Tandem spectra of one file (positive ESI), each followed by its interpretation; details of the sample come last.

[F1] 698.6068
m=698.607 i=58 precursor, m=663.571 i=14 C45H75O3+, m=369.352 i=100 C27H45+, m=295.226 i=10 C18H31O3+
Assignment: Ion C45H80NO4+, likely [M+NH4]+ of C45H76O4; structure open. Retention time: 504 s.

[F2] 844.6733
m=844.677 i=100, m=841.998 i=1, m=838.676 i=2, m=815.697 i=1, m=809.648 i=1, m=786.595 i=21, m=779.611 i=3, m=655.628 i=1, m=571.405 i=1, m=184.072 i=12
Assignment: Not annotated. Retention time: 488 s.

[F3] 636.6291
m=636.627 i=30 precursor, m=618.616 i=100 C41H80NO2+, m=600.608 i=18 C41H78NO+, m=588.608 i=5 C40H78NO+, m=282.279 i=10 C18H36NO+, m=264.268 i=43 C18H34N+, m=252.268 i=5 C17H34N+, m=250.252 i=11 C17H32N+
Assignment: Head-group and chain ions give ceramide: Cer 18:1;O2/23:0, C41H81NO3, [M+H]+. Double-bond positions are not determined. Retention time: 518 s.

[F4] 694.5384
m=694.535 i=29 precursor, m=579.534 i=100 C37H71O4+
Assignment: Ion formula C39H77KNO6+; adduct and structure open. This ion alone may not settle the call. Retention time: 514 s.

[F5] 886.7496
m=886.744 i=37 precursor, m=851.709 i=100 C55H95O6+, m=833.698 i=4 C55H93O5+, m=597.483 i=5, m=595.471 i=13, m=575.503 i=10 C37H67O4+, m=573.486 i=6 C37H65O4+, m=571.471 i=6 C37H63O4+
Assignment: Tentative composition C55H100NO7+. Retention time: 527 s.

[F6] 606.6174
m=606.618 i=100 precursor, m=588.606 i=27 C40H78NO+, m=340.356 i=7 C22H46NO+, m=284.295 i=4 C18H38NO+, m=266.284 i=21 C18H36N+
Assignment: Ion formula C40H80NO2+; adduct and structure open. Retention time: 511 s.

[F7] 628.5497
m=628.550 i=100 precursor, m=593.540 i=15, m=551.515 i=2, m=551.494 i=3, m=523.469 i=17, m=495.445 i=10 C34H57NO+•, m=467.407 i=7, m=439.386 i=5, m=439.363 i=3, m=411.343 i=16
m=383.315 i=23 C23H43O4+, m=355.282 i=41, m=327.251 i=4
Assignment: Precursor ion composition C37H74NO6+; no structure assigned. Retention time: 495 s.

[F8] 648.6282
m=648.625 i=41 precursor, m=630.616 i=100 C42H80NO2+, m=612.605 i=11 C42H78NO+, m=280.263 i=6 C18H34NO+, m=262.253 i=35 C18H32N+
Assignment: Ion formula C42H82NO3+; adduct and structure open. Retention time: 513 s.

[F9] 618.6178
m=618.618 i=100 precursor, m=600.607 i=10 C41H78NO+, m=588.608 i=2 C40H78NO+, m=282.280 i=5 C18H36NO+, m=264.268 i=34 C18H34N+, m=252.268 i=3 C17H34N+, m=250.252 i=5 C17H32N+
Assignment: Ion formula C41H80NO2+; adduct and structure open. Likely class: Sphingolipids. Retention time: 518 s.

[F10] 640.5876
m=640.586 i=15 precursor, m=605.548 i=100 C39H73O4+, m=341.305 i=15 C21H41O3+, m=339.289 i=13 C21H39O3+
Assignment: Ion C39H78NO5+, likely [M+NH4]+ of C39H74O5; structure open. Retention time: 506 s.

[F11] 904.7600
m=904.748 i=100, m=869.721 i=20 C55H97O7+, m=851.710 i=6 C55H95O6+, m=769.625 i=2, m=745.595 i=8 C46H81O7+, m=615.499 i=3 C39H67O5+, m=613.480 i=15, m=589.479 i=6, m=587.467 i=4 C37H63O5+, m=577.520 i=2 C37H69O4+
m=575.501 i=13 C37H67O4+, m=531.402 i=1 C33H55O5+, m=507.404 i=1 C31H55O5+, m=491.371 i=2 C30H51O5+, m=489.356 i=2 C30H49O5+, m=467.374 i=1 C28H51O5+, m=277.213 i=1, m=184.073 i=3 C9H12O4+•
Assignment: Ion C55H102NO8+, likely [M+NH4]+ of C55H98O8; structure open. Retention time: 509 s.

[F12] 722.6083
m=722.607 i=57 precursor, m=687.570 i=13 C47H75O3+, m=369.351 i=100 C27H45+, m=319.225 i=10 C20H31O3+, m=301.216 i=5 C20H29O2+
Assignment: Ion formula C47H80NO4+; adduct and structure open. Retention time: 508 s.

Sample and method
Run type: pooled QC
Project: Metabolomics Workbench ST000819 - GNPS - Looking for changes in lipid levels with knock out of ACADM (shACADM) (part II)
